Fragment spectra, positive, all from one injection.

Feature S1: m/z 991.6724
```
104.107/6 C5H14NO+
184.074/61 C5H15NO4P+
185.076/4
258.111/2
313.274/2
478.329/6 C24H49NO6P+
496.340/100 C24H51NO7P+
497.344/22
498.346/4
991.673/41 C48H101N2O14P2+ (precursor)
```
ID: The ion is C48H101N2O14P2+. Estimated probability 0.98. RT = 352 s

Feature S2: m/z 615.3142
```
146.060/5 C9H8NO+
188.068/5 C9H11NNaO2+
202.084/37 C10H13NNaO2+
203.087/6
311.138/8 C18H19N2O3+
313.152/97 C16H22N2NaO3+
314.154/9
323.142/7
325.152/51 C17H22N2NaO3+
326.157/8
357.277/16 C22H38NaO2+
368.167/5
383.325/7
490.230/8 C26H33N3NaO5+
553.263/5
612.265/5
613.302/17
615.316/100 C33H44N4NaO6+ (precursor)
```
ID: C33H44N4NaO6+; most likely C33H44N4O6 as [M+Na]+. No structure assigned. Estimated probability 0.90. RT = 288 s.
Possible structures for C33H44N4O6 [M+Na]+ (probability): CCC1=C(C)C(Cc2[nH]c(Cc3[nH]c(CC4NC(=O)C(CC)=C4C)c(C)c3CCC(=O)O)c(CCC(=O)O)c2C)NC1=O 27%; Urobilinogen, CCC1=C(C)C(Cc2[nH]c(Cc3[nH]c(CC4NC(=O)C(C)=C4CC)c(C)c3CCC(=O)O)c(CCC(=O)O)c2C)NC1=O 26%; something else 47%

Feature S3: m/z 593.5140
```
81.029/5
87.044/6 C4H7O2+
95.087/8
109.103/6
117.091/9 C6H13O2+
123.117/9 C9H15+
175.133/7 C9H19O3+
245.228/17
263.241/10
310.313/6
311.299/8
313.274/100 C19H37O3+
314.276/20
337.273/69 C21H37O3+
338.275/20
575.505/50 C37H67O4+
576.504/22
593.515/15 C37H69O5+ (precursor)
```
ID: C37H69O5+; most likely C37H68O5 as [M+H]+. No structure assigned. Estimated probability 0.96. RT = 546 s

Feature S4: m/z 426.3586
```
85.028/40 C4H5O2+
110.032/5
135.118/5 C10H15+
175.113/9 C12H15O+
179.180/9 C13H23+
248.247/6
267.177/6
367.289/8
371.226/4
408.316/7
426.360/100 C25H48NO4+ (precursor)
```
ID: The ion is C25H48NO4+. Estimated probability 0.92. RT = 465 s

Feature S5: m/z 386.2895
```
81.069/7 C6H9+
85.028/5 C4H5O2+
95.086/8 C7H11+
97.103/4
98.986/3
109.100/9
123.116/10 C9H15+
133.099/5
144.101/5
149.134/5
183.172/7
205.163/6
209.152/3
371.253/3
384.210/4
384.257/2
384.340/3
386.292/100 C21H40NO5+ (precursor)
```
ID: [M+H]+ of CAR 14:1;O, C21H39NO5 (rule-based lipid annotation). RT = 318 s

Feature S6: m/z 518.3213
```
86.097/7 C5H12N+
89.060/3
104.106/44 C5H14NO+
133.102/3
146.981/13 C2H5NaO4P+
147.119/4
161.131/3
203.181/6
313.273/13 C19H37O3+
323.222/5
383.245/5
443.266/7
459.248/68 C21H41NaO7P+
460.252/18
515.314/12
515.818/8
516.315/4
518.322/100 C24H50NNaO7P+ (precursor)
```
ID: Lipid LPC 16:0 (C24H50NO7P, [M+Na]+); chains and positions are not fixed. Estimated probability 0.91. RT = 352 s

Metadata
Organism or sample type: Homo sapiens
Instrument: maXis impact HD
Material: stool (fecal swab)
Extract: 90% ethanol-water
Method: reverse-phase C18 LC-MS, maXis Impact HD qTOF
Data set: American Gut Phase 1 - Metabolomics
